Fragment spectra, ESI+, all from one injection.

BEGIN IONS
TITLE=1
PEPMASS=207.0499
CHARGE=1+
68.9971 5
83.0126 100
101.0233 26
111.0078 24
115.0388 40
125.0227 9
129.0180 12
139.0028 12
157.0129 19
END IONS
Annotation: Ion formula C7H11O7+; adduct and structure open. Class: Carboxylic acids and derivatives. Retention time: 24 s.
Peaks:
- 68.9971: C3HO2+
- 83.0126: C4H3O2+
- 101.0233: C4H5O3+
- 111.0078: C5H3O3+ (C2H8O4 lost)
- 115.0388: C5H7O3+ (C2H4O4 lost)
- 125.0227: C6H5O3+ (CH6O4 lost)
- 129.0180: C5H5O4+ (C2H6O3 lost)
- 157.0129: C6H5O5+ (CH6O2 lost)

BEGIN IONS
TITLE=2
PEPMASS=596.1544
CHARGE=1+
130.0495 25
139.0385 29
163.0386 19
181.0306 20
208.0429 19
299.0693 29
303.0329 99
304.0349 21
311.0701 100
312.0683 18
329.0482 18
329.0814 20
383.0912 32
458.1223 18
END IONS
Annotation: Likely formula C25H29N3O12S ([M+H]+, ion C25H30N3O12S+). Class: Carboxylic acids and derivatives. Retention time: 66 s.
Peaks:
- 130.0495: C5H8NO3+
- 139.0385: C7H7O3+
- 163.0386: C9H7O3+
- 181.0306: C9H9O2S+
- 208.0429: C10H10NO2S+
- 312.0683: C17H14NO3S+
- 329.0814: C9H17N2O11+
- 458.1223: C18H24N3O9S+
Candidates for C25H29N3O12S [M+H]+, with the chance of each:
- NC(CCC(=O)NC(CSc1c(C2Oc3cc(O)cc(O)c3CC2O)ccc(O)c1O)C(=O)NCC(=O)O)C(=O)O (in silico) (0.09)
- NC(CCC(=O)NC(CSc1cc(C2Oc3cc(O)cc(O)c3CC2O)cc(O)c1O)C(=O)NCC(=O)O)C(=O)O (in silico) (0.06)
- other (0.85)

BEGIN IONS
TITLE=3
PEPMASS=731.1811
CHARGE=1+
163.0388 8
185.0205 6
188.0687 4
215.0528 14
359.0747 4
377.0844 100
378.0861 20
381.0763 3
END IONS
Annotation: Ion formula C32H36NaO18+; adduct and structure open. Class: Organooxygen compounds. Retention time: 58 s.
Peaks:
- 163.0388: C9H7O3+
- 185.0205: C9H6NaO3+
- 215.0528: C7H12NaO6+
- 359.0747: C18H15O8+
- 377.0844: C16H18NaO9+

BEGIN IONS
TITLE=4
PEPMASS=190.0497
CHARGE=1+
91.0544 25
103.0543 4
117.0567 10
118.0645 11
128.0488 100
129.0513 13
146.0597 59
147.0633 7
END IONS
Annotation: Ion formula C10H8NO3+; adduct and structure open. Retention time: 32 s.
Peaks:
- 91.0544: C7H7+ (C3HNO3 lost)
- 103.0543: C8H7+ (C2HNO3 lost)
- 117.0567: C8H7N+•
- 118.0645: C8H8N+ (C2O3 lost)
- 128.0488: C9H6N+ (CH2O3 lost)
- 146.0597: C9H8NO+ (CO2 lost)
Candidates, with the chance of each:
- 2-hydroxyquinolin-1-ium-1-carboxylic acid, O=C(O)[n+]1c(O)ccc2ccccc21 as [M+H]+ (0.23)
- quinolin-8-yl hydrogen carbonate, O=C(O)Oc1cccc2cccnc12 as [M+H]+ (0.13)
- 1-oxoisoquinoline-2-carboxylic acid, O=C(O)n1ccc2ccccc2c1=O as [M+H]+ (0.10)
- 4-oxoquinoline-1-carboxylic acid, O=C(O)n1ccc(=O)c2ccccc21 as [M+H]+ (0.07)
- other (0.47)

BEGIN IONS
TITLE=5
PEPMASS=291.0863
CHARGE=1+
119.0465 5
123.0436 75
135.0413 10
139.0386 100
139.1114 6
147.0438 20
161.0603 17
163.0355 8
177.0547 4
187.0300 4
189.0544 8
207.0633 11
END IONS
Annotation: [M+H]+, C15H14O6, Oc1cc(O)c2c(c1)OC(c1ccc(O)c(O)c1)C(O)C2, epicatechin [level 2] Alternative with the same formula: 3`,4,4`,5,7-Pentahydroxyflavan (Oc1cc(O)c2c(c1)OC(c1ccc(O)c(O)c1)CC2O). Belongs to Flavonoids. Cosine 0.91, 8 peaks. Retention time: 104 s.
Peaks:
- 139.0386: C7H7O3+
- 147.0438: C9H7O2+
- 161.0603: C10H9O2+
- 189.0544: C11H9O3+

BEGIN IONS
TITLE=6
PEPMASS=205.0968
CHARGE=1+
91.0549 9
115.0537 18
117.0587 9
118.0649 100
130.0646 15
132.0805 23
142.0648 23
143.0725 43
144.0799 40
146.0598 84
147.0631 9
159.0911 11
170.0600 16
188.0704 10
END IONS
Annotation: Neutral formula C11H12N2O2 ([M+H]+); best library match Tryptophan, SMILES NC(Cc1c[nH]c2ccccc12)C(=O)O. Compound class: Organoheterocyclic compounds / Indoles and derivatives. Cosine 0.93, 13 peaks. Retention time: 55 s.
Peaks:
- 91.0549: C7H7+
- 115.0537: C9H7+ (C2H6N2O2 lost)
- 118.0649: C8H8N+ (*c1c[nH]c2ccccc12)
- 130.0646: C9H8N+ indolylmethyl (quinolinium)
- 132.0805: C9H10N+ (*Cc1c[nH]c2ccccc12)
- 142.0648: C10H8N+ (CH5NO2 lost)
- 143.0725: C10H9N+•
- 144.0799: C10H10N+ (CH3NO2 lost)
- 146.0598: C9H8NO+ (C2H5NO lost)
- 159.0911: C10H11N2+ tryptophan immonium
- 170.0600: C11H8NO+ (H2O + NH3 lost)
- 188.0704: C11H10NO2+ (NH3 lost)

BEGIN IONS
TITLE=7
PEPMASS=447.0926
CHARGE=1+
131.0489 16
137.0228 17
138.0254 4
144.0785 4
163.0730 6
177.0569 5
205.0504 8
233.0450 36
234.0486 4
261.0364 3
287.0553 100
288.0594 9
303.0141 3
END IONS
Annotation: Ion formula C21H19O11+; adduct and structure open. Retention time: 75 s.
Peaks:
- 131.0489: C9H7O+
- 137.0228: C7H5O3+
- 287.0553: C15H11O6+

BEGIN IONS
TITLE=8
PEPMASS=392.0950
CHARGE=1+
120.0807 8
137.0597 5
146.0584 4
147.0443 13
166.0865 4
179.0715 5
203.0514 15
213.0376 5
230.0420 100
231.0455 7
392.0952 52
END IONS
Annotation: Likely formula C16H19NO9 ([M+Na]+, ion C16H19NNaO9+). Retention time: 30 s.
Peaks:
- 120.0807: C8H10N+
- 137.0597: C8H9O2+
- 147.0443: C9H7O2+
- 203.0514: C6H12NaO6+
- 230.0420: C10H9NNaO4+
- 392.0952: C16H19NNaO9+ precursor
Candidates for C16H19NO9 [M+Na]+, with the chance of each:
- O=C(O)CC1(OC2OC(CO)C(O)C(O)C2O)C(=O)Nc2ccccc21 (0.15)
- other (0.85)

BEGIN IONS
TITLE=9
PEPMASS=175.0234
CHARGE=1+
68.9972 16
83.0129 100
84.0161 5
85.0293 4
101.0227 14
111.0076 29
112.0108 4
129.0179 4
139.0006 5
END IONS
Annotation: Ion formula C6H7O6+; adduct and structure open. Retention time: 18 s.
Peaks:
- 68.9972: C3HO2+
- 83.0129: C4H3O2+ (C2H4O4 lost)
- 101.0227: C4H5O3+ (C2H2O3 lost)
- 111.0076: C5H3O3+ (CH2O2 + H2O lost)

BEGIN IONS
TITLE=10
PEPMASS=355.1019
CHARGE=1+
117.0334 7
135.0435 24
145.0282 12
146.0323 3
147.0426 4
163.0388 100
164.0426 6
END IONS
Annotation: Neutral formula C16H18O9 ([M+H]+); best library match Chlorogenic Acid, SMILES O=C(C=Cc1ccc(O)c(O)c1)OC1CC(O)(C(=O)O)CC(O)C1O. The isomer Cryptochlorogenic acid (O=C(C=Cc1ccc(O)c(O)c1)OC1C(O)CC(O)(C(=O)O)CC1O) fits about as well. Belongs to Organooxygen compounds. Retention time: 67 s.
Peaks:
- 117.0334: C8H5O+
- 135.0435: C8H7O2+
- 145.0282: C9H5O2+
- 163.0388: C9H7O3+

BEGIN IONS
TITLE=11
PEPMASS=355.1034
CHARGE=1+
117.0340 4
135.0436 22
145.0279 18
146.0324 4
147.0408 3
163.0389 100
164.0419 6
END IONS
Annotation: Level 2: Chlorogenic Acid | C16H18O9 | [M+H]+ | O=C(O)C1(O)CC(O)C(O)C(OC(=O)C=Cc2ccc(O)c(O)c2)C1 The isomer Cryptochlorogenic acid (O=C(C=Cc1ccc(O)c(O)c1)OC1C(O)CC(O)(C(=O)O)CC1O) fits about as well. Belongs to Organooxygen compounds. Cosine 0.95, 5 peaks. Retention time: 150 s.
Peaks:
- 117.0340: C8H5O+
- 135.0436: C8H7O2+
- 145.0279: C9H5O2+
- 163.0389: C9H7O3+

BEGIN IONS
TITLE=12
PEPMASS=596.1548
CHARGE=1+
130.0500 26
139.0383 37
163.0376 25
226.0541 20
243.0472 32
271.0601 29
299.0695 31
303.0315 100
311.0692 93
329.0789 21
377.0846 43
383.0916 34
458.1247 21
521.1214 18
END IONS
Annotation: Likely formula C25H29N3O12S ([M+H]+, ion C25H30N3O12S+). Class: Carboxylic acids and derivatives. Retention time: 49 s.
Peaks:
- 130.0500: C5H8NO3+
- 139.0383: C7H7O3+
- 163.0376: C7H5N3O2+•
- 243.0472: C14H11O2S+
- 271.0601: C15H11O5+
- 303.0315: C15H11O5S+
- 329.0789: C13H17N2O6S+
- 458.1247: C23H24NO7S+
- 521.1214: C23H25N2O10S+ (C2H5NO2 lost)
Candidates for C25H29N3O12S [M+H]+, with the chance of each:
- NC(CCC(=O)NC(CSc1c(C2Oc3cc(O)cc(O)c3CC2O)ccc(O)c1O)C(=O)NCC(=O)O)C(=O)O (in silico) (0.09)
- NC(CCC(=O)NC(CSc1cc(C2Oc3cc(O)cc(O)c3CC2O)cc(O)c1O)C(=O)NCC(=O)O)C(=O)O (in silico) (0.06)
- other (0.85)

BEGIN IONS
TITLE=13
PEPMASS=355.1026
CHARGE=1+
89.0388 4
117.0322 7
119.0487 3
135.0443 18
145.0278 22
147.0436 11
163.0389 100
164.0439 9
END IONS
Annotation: Neutral formula C16H18O9 ([M+H]+); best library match Chlorogenic Acid, SMILES C1(O)(C(=O)O)CC(O)C(O)C(OC(=O)C=Cc2ccc(O)c(O)c2)C1. Alternative with the same formula: Cryptochlorogenic acid (O=C(C=Cc1ccc(O)c(O)c1)OC1C(O)CC(O)(C(=O)O)CC1O). (Organooxygen compounds). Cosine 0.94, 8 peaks. Retention time: 69 s.
Peaks:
- 89.0388: C7H5+
- 135.0443: C8H7O2+
- 145.0278: C9H5O2+
- 163.0389: C9H7O3+

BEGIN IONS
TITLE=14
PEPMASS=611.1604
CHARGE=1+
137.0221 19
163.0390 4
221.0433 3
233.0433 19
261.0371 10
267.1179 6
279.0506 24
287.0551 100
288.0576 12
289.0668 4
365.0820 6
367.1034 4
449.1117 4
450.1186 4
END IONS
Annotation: Ion formula C27H31O16+; adduct and structure open. Class: Flavonoids. Retention time: 73 s.
Peaks:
- 137.0221: C7H5O3+
- 163.0390: C9H7O3+
- 233.0433: C12H9O5+
- 287.0551: C15H11O6+
Candidates, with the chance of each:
- Cyanidin-3-O-sophoroside, [O-]c1cc(-c2[o+]c3cc(O)cc(O)c3cc2OC2OC(CO)C(O)C(O)C2OC2OC(CO)C(O)C(O)C2O)ccc1O as [M+H]+ (0.18)
- Cyanidin-3,5-di-O-glucoside, [O-]c1cc(-c2[o+]c3cc(O)cc(OC4OC(CO)C(O)C(O)C4O)c3cc2OC2OC(CO)C(O)C(O)C2O)ccc1O as [M]+ (0.05)
- kaempferol 3,7-di-O-glucoside, O=c1c(OC2OC(CO)C(O)C(O)C2O)c(-c2ccc(O)cc2)oc2cc(OC3OC(CO)C(O)C(O)C3O)cc(O)c12 as [M+H]+ (0.04)
- other (0.73)

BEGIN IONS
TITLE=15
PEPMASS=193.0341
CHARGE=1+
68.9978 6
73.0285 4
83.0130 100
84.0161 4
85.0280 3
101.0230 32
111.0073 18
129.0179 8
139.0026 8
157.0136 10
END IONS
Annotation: Likely formula C6H8O7 ([M+H]+, ion C6H9O7+). Retention time: 17 s.
Peaks:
- 68.9978: C3HO2+
- 73.0285: C3H5O2+
- 83.0130: C4H3O2+
- 101.0230: C4H5O3+ (C2H4O4 lost)
- 111.0073: C5H3O3+ (CH6O4 lost)
- 129.0179: C5H5O4+ (CH2O2 + H2O lost)
- 157.0136: C6H5O5+ (2 H2O lost)
Candidates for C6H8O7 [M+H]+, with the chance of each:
- Citric acid, O=C(O)CC(O)(CC(=O)O)C(=O)O (0.41)
- 2,3,4,5-tetrahydroxy-6-oxohex-2-enoic acid, O=CC(O)C(O)C(O)=C(O)C(=O)O (0.17)
- 2-[(3R)-3,5,5-trihydroxy-2-oxooxolan-3-yl]acetic acid, O=C(O)CC1(O)CC(O)(O)OC1=O (0.05)
- 3,5,6-trihydroxy-4-oxooxane-2-carboxylic acid, O=C1C(O)C(O)OC(C(=O)O)C1O (0.05)
- other (0.32)

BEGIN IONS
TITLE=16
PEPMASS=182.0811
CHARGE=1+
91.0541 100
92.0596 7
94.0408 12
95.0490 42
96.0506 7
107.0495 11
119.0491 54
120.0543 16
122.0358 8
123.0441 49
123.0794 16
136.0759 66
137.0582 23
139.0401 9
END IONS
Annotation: Tentative: Tyrosine (C9H11NO3, [M+H]+), NC(Cc1ccc(O)cc1)C(=O)O, or a close isomer. Class: Organic acids and derivatives > Carboxylic acids and derivatives. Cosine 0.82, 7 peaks. Retention time: 22 s.
Peaks:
- 91.0541: C7H7+ (C2H5NO3 lost)
- 95.0490: C6H7O+ (C3H5NO2 lost)
- 107.0495: C7H7O+ (C2H5NO2 lost)
- 119.0491: C8H7O+ (CH5NO2 lost)
- 136.0759: C8H10NO+ (CH2O2 lost)

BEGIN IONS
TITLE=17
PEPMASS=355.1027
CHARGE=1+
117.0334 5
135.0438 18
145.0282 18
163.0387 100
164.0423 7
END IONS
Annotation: Neutral formula C16H18O9 ([M+H]+); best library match Chlorogenic Acid, SMILES O=C(C=Cc1ccc(O)c(O)c1)OC1CC(O)(C(=O)O)CC(O)C1O. The isomer Cryptochlorogenic acid (O=C(C=Cc1ccc(O)c(O)c1)OC1C(O)CC(O)(C(=O)O)CC1O) fits about as well. Class: Organic oxygen compounds > Organooxygen compounds. Retention time: 53 s.
Peaks:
- 117.0334: C8H5O+
- 135.0438: C8H7O2+
- 145.0282: C9H5O2+
- 163.0387: C9H7O3+

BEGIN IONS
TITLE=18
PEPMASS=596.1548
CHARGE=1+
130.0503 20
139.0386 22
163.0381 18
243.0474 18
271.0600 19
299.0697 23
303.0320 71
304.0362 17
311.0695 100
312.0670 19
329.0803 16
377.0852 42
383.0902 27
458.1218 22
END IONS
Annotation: Likely formula C25H29N3O12S ([M+H]+, ion C25H30N3O12S+). Class: Carboxylic acids and derivatives. Retention time: 50 s.
Peaks:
- 130.0503: C5H8NO3+
- 139.0386: C7H7O3+
- 163.0381: C9H7O3+
- 243.0474: C14H11O2S+
- 271.0600: C15H11O5+
- 303.0320: C15H11O5S+
- 329.0803: C13H17N2O6S+
- 458.1218: C18H24N3O9S+
Candidates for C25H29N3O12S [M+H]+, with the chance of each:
- NC(CCC(=O)NC(CSc1c(C2Oc3cc(O)cc(O)c3CC2O)ccc(O)c1O)C(=O)NCC(=O)O)C(=O)O (in silico) (0.09)
- NC(CCC(=O)NC(CSc1cc(C2Oc3cc(O)cc(O)c3CC2O)cc(O)c1O)C(=O)NCC(=O)O)C(=O)O (in silico) (0.06)
- other (0.85)

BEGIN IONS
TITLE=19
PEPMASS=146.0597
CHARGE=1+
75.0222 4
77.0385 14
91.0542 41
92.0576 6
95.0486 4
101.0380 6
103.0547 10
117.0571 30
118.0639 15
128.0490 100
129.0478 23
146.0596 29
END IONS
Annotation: Ion formula C9H8NO+; adduct and structure open. Class: Isoquinolines and derivatives. Retention time: 30 s.
Peaks:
- 77.0385: C6H5+ (C3H3NO lost)
- 91.0542: C7H7+ (C2HNO lost)
- 101.0380: C8H5+ (CH3NO lost)
- 103.0547: C8H7+ (HNCO lost)
- 117.0571: C8H7N+•
- 128.0490: C9H6N+ (H2O lost)
- 146.0596: C9H8NO+ precursor

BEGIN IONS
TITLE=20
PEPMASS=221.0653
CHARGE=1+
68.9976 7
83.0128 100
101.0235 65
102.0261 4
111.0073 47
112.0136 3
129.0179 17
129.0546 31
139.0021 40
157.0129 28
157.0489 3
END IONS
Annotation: Likely formula C8H12O7 ([M+H]+, ion C8H13O7+). Retention time: 45 s.
Peaks:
- 68.9976: C3HO2+
- 83.0128: C4H3O2+
- 101.0235: C4H5O3+
- 111.0073: C5H3O3+
- 129.0179: C5H5O4+ (C3H8O3 lost)
- 129.0546: C6H9O3+ (C2H4O4 lost)
- 157.0129: C6H5O5+ (C2H8O2 lost)
Candidates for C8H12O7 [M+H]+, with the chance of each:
- 2-(2-ethoxy-1-hydroxy-2-oxoethyl)butanedioic acid, CCOC(=O)C(O)C(CC(=O)O)C(=O)O (0.18)
- 2-(2-ethoxy-2-oxoethyl)-3-hydroxybutanedioic acid, CCOC(=O)CC(C(=O)O)C(O)C(=O)O (0.14)
- 2-(2-ethoxy-2-oxoethyl)-2-hydroxybutanedioic acid, CCOC(=O)CC(O)(CC(=O)O)C(=O)O (0.04)
- 2-ethoxycarbonyl-2-(1-hydroxyethyl)propanedioic acid, CCOC(=O)C(C(=O)O)(C(=O)O)C(C)O (0.04)
- other (0.60)

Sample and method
Source given for the study: Homo sapiens
Mass spectrometer: maXis
Run details: material: blackberries; method: C18 RP-UHPLC, positive polarity, Bruker maXis Impact; extract: ethanol
Dataset: CIAO C18-LC-MS/MS Positive Polarity
MassIVE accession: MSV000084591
